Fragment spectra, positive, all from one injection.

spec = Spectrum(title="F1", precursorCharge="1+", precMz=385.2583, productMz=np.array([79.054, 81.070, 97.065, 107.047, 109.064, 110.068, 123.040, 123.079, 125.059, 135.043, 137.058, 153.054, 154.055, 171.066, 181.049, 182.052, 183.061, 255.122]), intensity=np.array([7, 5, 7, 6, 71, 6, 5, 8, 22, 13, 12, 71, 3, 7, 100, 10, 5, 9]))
Ion C21H37O6+, likely [M+H]+ of C21H36O6; structure open. Eluted at 5.9 min.
Peaks:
79.054: C6H7+
81.070: C6H9+
97.065: C6H9O+
109.064: C7H9O+
125.059: C7H9O2+
135.043: C8H7O2+
137.058: C8H9O2+
153.054: C8H9O3+
181.049: C9H9O4+
255.122: C13H19O5+
Possible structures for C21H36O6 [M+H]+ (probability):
tributyl cyclohexane-1,2,3-tricarboxylate, CCCCOC(=O)C1CCCC(C(=O)OCCCC)C1C(=O)OCCCC, p=0.11
tributyl cyclohexane-1,2,4-tricarboxylate, CCCCOC(=O)C1CCC(C(=O)OCCCC)C(C(=O)OCCCC)C1, p=0.07
tributyl cyclohexane-1,3,5-tricarboxylate, CCCCOC(=O)C1CC(C(=O)OCCCC)CC(C(=O)OCCCC)C1, p=0.04
tris(2-methylpropyl) cyclohexane-1,2,3-tricarboxylate, CC(C)COC(=O)C1CCCC(C(=O)OCC(C)C)C1C(=O)OCC(C)C, p=0.03
not listed, p=0.75

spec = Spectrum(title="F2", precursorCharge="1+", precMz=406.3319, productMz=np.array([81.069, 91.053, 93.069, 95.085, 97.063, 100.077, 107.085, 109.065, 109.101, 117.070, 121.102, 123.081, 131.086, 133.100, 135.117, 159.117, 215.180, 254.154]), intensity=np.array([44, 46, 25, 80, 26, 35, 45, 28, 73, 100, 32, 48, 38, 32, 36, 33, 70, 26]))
Composition C25H44NO3+; not identified further. Eluted at 6.0 min.
Peaks:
81.069: C6H9+
91.053: C7H7+
93.069: C7H9+
95.085: C7H11+
107.085: C8H11+
109.101: C8H13+
117.070: C9H9+
131.086: C10H11+
133.100: C10H13+
135.117: C10H15+
159.117: C12H15+

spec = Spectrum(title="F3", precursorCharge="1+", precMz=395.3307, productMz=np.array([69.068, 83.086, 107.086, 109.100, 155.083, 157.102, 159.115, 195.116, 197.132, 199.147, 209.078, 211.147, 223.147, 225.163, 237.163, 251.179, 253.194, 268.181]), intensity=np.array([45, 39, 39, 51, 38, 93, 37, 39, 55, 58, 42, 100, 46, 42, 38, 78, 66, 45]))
Composition C28H43O+; not identified further. Class: Steroids and steroid derivatives. Eluted at 6.6 min.
Peaks:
83.086: C6H11+
107.086: C8H11+
109.100: C8H13+
159.115: C12H15+
195.116: C15H15+
197.132: C15H17+
199.147: C15H19+
211.147: C16H19+
223.147: C17H19+
225.163: C17H21+
237.163: C18H21+
251.179: C19H23+
253.194: C19H25+
268.181: C19H24O+•
Possible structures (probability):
Cerevisterol, CC(C)C(C)C=CC(C)C1CCC2C3=CC(O)C4(O)CC(O)CCC4(C)C3CCC21C as [M+H-2H2O]+, p=0.15
ergosta-5,7,22,24(28)-tetraen-3beta-ol, C=C(C=CC(C)C1CCC2C3=CC=C4CC(O)CCC4(C)C3CCC21C)C(C)C as [M+H]+, p=0.14
2beta,3beta,12alpha-trihydroxyergosta-7,22-diene, CC(C)C(C)C=CC(C)C1CCC2C3=CCC4CC(O)C(O)CC4(C)C3CC(O)C21C as [M+H-2H2O]+, p=0.06
not listed, p=0.65

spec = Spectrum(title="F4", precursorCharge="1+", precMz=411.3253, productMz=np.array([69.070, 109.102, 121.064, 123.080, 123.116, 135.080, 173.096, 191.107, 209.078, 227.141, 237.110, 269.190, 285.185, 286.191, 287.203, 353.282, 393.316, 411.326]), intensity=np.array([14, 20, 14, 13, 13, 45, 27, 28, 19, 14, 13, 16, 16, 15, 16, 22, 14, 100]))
Composition C28H43O2+; not identified further. Eluted at 6.5 min.
Peaks:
69.070: C5H9+
109.102: C8H13+
121.064: C8H9O+
123.116: C9H15+
135.080: C9H11O+
173.096: C12H13O+
191.107: C12H15O2+
227.141: C16H19O+
269.190: C19H25O+
286.191: C19H26O2+•
353.282: C25H37O+ (C3H6O lost)
411.326: precursor

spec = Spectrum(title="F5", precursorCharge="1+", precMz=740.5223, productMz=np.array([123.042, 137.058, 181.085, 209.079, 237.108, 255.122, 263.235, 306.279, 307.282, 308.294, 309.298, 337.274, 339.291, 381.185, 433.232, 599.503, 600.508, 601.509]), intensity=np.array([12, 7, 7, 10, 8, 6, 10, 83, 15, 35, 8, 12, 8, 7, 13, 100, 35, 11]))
Fragments are those of a phosphatidylethanolamine. Mass fits PE 36:4, C41H74NO8P, as [M+H]+. Eluted at 9.2 min.
Peaks:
181.085: C10H13O3+
255.122: C13H19O5+
263.235: C18H31O+
306.279: C20H36NO+
308.294: C20H38NO+
337.274: C21H37O3+
433.232: C21H38O7P+
599.503: C39H67O4+

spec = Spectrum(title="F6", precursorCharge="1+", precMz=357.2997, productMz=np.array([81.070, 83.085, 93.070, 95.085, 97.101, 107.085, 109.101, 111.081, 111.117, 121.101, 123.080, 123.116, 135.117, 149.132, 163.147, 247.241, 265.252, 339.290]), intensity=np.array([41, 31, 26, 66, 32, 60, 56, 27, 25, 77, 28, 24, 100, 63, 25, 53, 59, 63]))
C21H40O4, [M+H]+: MG 18:1 or an isomer (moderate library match). Compound class: monoacylglycerol. Eluted at 6.0 min.
Peaks:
81.070: C6H9+
83.085: C6H11+
93.070: C7H9+
95.085: C7H11+
97.101: C7H13+
107.085: C8H11+
109.101: C8H13+
111.081: C7H11O+
111.117: C8H15+
121.101: C9H13+
123.116: C9H15+
135.117: C10H15+
149.132: C11H17+
163.147: C12H19+
247.241: C18H31+
265.252: C18H33O+ (C3H8O3 lost)

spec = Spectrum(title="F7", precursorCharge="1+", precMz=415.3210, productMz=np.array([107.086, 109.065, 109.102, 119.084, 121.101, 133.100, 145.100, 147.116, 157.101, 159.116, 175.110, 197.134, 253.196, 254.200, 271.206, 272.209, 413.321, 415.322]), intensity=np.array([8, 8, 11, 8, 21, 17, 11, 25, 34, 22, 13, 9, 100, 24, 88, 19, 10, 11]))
[M+H]+, C27H42O3, CC1CCC2(OC1)OC1CC3C4CC=C5CC(O)CCC5(C)C4CCC3(C)C1C2C, diosgenin [level 2]. Compound class: Lipids and lipid-like molecules > Prenol lipids. Eluted at 6.2 min.
Peaks:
107.086: C8H11+
109.102: C8H13+
119.084: C9H11+
121.101: C9H13+
133.100: C10H13+
145.100: C11H13+
147.116: C11H15+
157.101: C12H13+
159.116: C12H15+
175.110: C12H15O+
271.206: C19H27O+
415.322: precursor

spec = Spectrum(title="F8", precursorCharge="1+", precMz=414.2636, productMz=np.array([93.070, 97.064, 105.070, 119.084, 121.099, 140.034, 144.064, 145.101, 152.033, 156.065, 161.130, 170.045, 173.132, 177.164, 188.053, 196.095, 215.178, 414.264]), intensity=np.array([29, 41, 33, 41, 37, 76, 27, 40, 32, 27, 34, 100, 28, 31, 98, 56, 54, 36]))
Ion C25H36NO4+, likely [M+H]+ of C25H35NO4; structure open. Eluted at 6.0 min.
Peaks:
93.070: C7H9+
97.064: C6H9O+
105.070: C8H9+
119.084: C9H11+
140.034: C6H6NO3+
144.064: C6H10NO3+
145.101: C11H13+
152.033: C7H6NO3+
156.065: C7H10NO3+
170.045: C7H8NO4+
173.132: C13H17+
177.164: C13H21+
215.178: C16H23+
414.264: precursor
Possible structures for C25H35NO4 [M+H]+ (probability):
Phomasetin, CC=CC=CC1C(C)=CC2CC(C)CCC2C1(C)C(O)=C1C(=O)C(CO)N(C)C1=O, p=0.48
Coniosetin, CC=CC=CC1C(C)=CC2CC(C)CCC2C1(C)C(O)=C1C(=O)C(C(C)O)N=C1O, p=0.16
not listed, p=0.36

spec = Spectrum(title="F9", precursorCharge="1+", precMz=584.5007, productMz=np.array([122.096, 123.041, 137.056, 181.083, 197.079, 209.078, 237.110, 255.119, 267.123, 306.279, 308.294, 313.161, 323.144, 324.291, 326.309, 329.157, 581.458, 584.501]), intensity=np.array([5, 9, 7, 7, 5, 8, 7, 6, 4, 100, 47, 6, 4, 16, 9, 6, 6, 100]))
Composition C36H67NNaO3+; not identified further. Another ion of the same compound would help confirm this. Eluted at 8.8 min.
Peaks:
122.096: C8H12N+
137.056: C6H10NaO2+
181.083: C8H14NaO3+
306.279: C20H36NO+
308.294: C20H38NO+
584.501: precursor

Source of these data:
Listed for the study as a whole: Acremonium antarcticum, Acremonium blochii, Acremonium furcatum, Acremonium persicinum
MS platform: impact HD
Preparation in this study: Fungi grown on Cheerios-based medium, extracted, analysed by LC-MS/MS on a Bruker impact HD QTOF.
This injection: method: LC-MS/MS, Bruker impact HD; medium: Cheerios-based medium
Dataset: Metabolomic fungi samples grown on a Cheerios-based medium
